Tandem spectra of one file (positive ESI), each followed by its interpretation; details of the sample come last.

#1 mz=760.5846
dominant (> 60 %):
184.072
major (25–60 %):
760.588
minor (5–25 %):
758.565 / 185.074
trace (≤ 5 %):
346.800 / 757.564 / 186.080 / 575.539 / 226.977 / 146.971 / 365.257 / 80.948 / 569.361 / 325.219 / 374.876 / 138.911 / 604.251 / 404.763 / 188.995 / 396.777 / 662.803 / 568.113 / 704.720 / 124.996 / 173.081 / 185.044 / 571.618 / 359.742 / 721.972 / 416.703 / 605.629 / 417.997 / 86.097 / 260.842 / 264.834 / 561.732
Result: Fragments are those of a phosphatidylcholine. Mass fits PC 34:1, C42H82NO8P, as [M+H]+. RT 9.6 min.
Peaks:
  184.072 = C5H15NO4P+
  760.588 = C42H83NO8P+ (precursor)

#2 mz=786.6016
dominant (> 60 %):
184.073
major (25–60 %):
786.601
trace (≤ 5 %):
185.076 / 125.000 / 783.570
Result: The ion is C44H85NO8P+. Class: Glycerophospholipids. RT 10.0 min.
Peaks:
  184.073 = C5H15NO4P+
  786.601 = C44H85NO8P+ (precursor)

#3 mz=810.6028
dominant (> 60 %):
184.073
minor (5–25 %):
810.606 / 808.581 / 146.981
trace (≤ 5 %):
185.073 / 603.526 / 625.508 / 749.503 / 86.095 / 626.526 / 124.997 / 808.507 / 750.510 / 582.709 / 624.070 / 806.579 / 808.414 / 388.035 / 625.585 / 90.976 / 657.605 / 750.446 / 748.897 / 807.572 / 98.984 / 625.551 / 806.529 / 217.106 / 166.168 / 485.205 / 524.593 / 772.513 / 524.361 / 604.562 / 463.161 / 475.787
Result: C46H85NO8P+; most likely C46H84NO8P as [M+H]+. No structure assigned. Class: Glycerophospholipids. RT 9.4 min.
Peaks:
  184.073 = C5H15NO4P+
  810.606 = C46H85NO8P+ (precursor)

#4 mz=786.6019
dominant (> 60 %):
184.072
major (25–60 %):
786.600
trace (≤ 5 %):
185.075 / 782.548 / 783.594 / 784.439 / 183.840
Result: Lipid: PC 36:2 (C44H84NO8P, [M+H]+). RT 9.1 min.
Peaks:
  184.072 = C5H15NO4P+
  786.600 = C44H85NO8P+ (precursor)

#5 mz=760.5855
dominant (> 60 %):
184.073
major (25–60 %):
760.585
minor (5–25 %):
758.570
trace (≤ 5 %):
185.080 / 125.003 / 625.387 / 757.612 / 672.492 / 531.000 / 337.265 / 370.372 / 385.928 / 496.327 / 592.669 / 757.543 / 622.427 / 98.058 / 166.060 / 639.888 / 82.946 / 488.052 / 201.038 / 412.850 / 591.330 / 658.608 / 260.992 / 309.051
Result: Level 3: PC 34:1 | C42H82NO8P | [M+H]+. RT 9.6 min.
Peaks:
  184.073 = C5H15NO4P+
  185.080 = C9H13O4+
  760.585 = C42H83NO8P+ (precursor)

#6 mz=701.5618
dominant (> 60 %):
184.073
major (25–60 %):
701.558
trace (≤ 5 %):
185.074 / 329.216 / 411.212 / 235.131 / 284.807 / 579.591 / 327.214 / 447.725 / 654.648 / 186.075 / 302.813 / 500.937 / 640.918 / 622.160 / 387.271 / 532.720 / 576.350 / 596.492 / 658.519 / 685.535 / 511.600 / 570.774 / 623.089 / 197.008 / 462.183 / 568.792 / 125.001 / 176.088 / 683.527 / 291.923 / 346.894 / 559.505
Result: Level 3: SM 34:2;O2 | C39H77N2O6P | [M+H]+. RT 9.3 min.
Peaks:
  184.073 = C5H15NO4P+
  701.558 = C39H78N2O6P+ (precursor)

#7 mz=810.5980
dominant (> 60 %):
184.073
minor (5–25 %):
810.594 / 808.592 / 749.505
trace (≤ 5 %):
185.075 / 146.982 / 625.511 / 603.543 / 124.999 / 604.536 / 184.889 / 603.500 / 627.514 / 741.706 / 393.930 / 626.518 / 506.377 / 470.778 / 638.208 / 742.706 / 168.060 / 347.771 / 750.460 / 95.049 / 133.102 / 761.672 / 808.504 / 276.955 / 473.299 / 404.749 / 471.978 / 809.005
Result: C46H85NO8P+; most likely C46H84NO8P as [M+H]+. No structure assigned. Class: Glycerophospholipids. RT 9.3 min.
Peaks:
  184.073 = C5H15NO4P+
  810.594 = C46H85NO8P+ (precursor)

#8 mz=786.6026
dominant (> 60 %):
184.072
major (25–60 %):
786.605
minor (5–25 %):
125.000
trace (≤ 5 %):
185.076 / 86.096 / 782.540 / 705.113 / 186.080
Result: PC 36:2, C44H84NO8P, [M+H]+; phosphatidylcholine by its class-specific fragments. RT 9.1 min.
Peaks:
  125.000 = C2H6O4P+
  184.072 = C5H15NO4P+
  786.605 = C44H85NO8P+ (precursor)

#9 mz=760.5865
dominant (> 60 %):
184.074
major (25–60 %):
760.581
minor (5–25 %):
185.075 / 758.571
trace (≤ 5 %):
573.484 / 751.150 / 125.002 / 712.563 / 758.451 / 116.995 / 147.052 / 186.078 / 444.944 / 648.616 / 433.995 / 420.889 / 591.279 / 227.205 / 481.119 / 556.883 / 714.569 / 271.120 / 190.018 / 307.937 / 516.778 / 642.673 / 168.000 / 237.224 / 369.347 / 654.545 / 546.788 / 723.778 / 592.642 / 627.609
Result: PC 34:1, C42H82NO8P, [M+H]+; phosphatidylcholine by its class-specific fragments. RT 10.1 min.
Peaks:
  184.074 = C5H15NO4P+
  760.581 = C42H83NO8P+ (precursor)

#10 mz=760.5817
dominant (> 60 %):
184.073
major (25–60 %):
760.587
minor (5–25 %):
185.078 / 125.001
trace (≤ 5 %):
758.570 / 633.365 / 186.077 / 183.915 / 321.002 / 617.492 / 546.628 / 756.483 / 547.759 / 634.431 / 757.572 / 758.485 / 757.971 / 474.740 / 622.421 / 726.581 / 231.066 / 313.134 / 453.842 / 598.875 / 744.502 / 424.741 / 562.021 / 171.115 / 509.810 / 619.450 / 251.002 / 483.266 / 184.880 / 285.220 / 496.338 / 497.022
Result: PC 34:1, C42H82NO8P, [M+H]+; phosphatidylcholine by its class-specific fragments. RT 10.6 min.
Peaks:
  125.001 = C2H6O4P+
  184.073 = C5H15NO4P+
  760.587 = C42H83NO8P+ (precursor)

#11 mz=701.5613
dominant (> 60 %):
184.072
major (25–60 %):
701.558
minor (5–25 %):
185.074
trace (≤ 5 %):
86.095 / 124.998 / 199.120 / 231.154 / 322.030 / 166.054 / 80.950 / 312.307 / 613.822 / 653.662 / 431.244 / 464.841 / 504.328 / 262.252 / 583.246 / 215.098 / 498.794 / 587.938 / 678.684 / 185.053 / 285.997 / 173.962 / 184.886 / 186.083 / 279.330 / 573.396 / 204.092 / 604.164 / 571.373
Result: [M+H]+ of SM 34:2;O2, C39H77N2O6P (rule-based lipid annotation). RT 9.4 min.
Peaks:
  86.095 = C5H12N+
  184.072 = C5H15NO4P+
  701.558 = C39H78N2O6P+ (precursor)

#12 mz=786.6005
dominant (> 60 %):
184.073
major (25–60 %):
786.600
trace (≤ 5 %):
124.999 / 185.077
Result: The ion is C44H85NO8P+. Class: Glycerophospholipids. RT 9.7 min.
Peaks:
  184.073 = C5H15NO4P+
  786.600 = C44H85NO8P+ (precursor)

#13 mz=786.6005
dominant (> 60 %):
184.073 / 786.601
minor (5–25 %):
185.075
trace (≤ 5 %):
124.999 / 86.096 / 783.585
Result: Lipid: PC 36:2 (C44H84NO8P, [M+H]+). RT 10.0 min.
Peaks:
  184.073 = C5H15NO4P+
  786.601 = C44H85NO8P+ (precursor)

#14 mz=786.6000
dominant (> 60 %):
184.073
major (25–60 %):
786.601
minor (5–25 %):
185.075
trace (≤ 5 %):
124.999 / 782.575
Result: The ion is C44H85NO8P+. Class: Glycerophospholipids. RT 9.4 min.
Peaks:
  184.073 = C5H15NO4P+
  786.601 = C44H85NO8P+ (precursor)

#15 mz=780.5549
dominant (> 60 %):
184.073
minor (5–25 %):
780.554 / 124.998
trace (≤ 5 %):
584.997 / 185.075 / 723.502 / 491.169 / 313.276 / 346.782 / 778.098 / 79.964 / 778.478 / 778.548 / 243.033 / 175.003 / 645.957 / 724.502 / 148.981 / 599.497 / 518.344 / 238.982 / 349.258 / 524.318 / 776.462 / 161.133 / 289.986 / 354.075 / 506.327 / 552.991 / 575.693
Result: [M+H]+ of PC 36:5, C44H78NO8P (rule-based lipid annotation). Only the total of carbons and double bonds is known. RT 10.4 min.
Peaks:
  124.998 = C2H6O4P+
  184.073 = C5H15NO4P+

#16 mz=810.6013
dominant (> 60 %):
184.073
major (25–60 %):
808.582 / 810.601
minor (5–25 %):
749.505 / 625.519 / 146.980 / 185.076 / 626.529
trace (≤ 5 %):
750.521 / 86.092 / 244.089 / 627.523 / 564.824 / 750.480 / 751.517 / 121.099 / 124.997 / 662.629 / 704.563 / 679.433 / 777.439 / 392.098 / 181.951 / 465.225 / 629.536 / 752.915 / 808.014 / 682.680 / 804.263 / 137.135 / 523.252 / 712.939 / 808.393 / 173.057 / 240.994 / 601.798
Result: C46H85NO8P+; most likely C46H84NO8P as [M+H]+. No structure assigned. Class: Glycerophospholipids. RT 9.4 min.
Peaks:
  184.073 = C5H15NO4P+
  810.601 = C46H85NO8P+ (precursor)

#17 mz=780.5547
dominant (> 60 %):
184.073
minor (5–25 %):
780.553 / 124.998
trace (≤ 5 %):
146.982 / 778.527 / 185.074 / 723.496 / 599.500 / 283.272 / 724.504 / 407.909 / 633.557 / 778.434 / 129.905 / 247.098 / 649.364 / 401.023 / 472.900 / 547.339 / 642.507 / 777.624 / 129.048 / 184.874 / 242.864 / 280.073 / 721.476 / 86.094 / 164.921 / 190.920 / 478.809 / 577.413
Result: C44H79NO8P+; most likely C44H78NO8P as [M+H]+. No structure assigned. Class: Glycerophospholipids. RT 10.5 min.
Peaks:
  184.073 = C5H15NO4P+
  780.553 = C44H79NO8P+ (precursor)

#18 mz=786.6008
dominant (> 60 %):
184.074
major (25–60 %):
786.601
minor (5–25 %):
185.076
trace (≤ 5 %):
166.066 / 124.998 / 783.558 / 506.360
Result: phosphatidylcholine; PC 36:2; C44H84NO8P; [M+H]+. RT 9.1 min.
Peaks:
  184.074 = C5H15NO4P+
  786.601 = C44H85NO8P+ (precursor)

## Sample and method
Instrument: maXis
Preparation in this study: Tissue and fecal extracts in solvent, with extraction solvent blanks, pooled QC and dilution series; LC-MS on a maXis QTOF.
This injection: run type: pooled QC
Dataset: CalTech murine model autism study
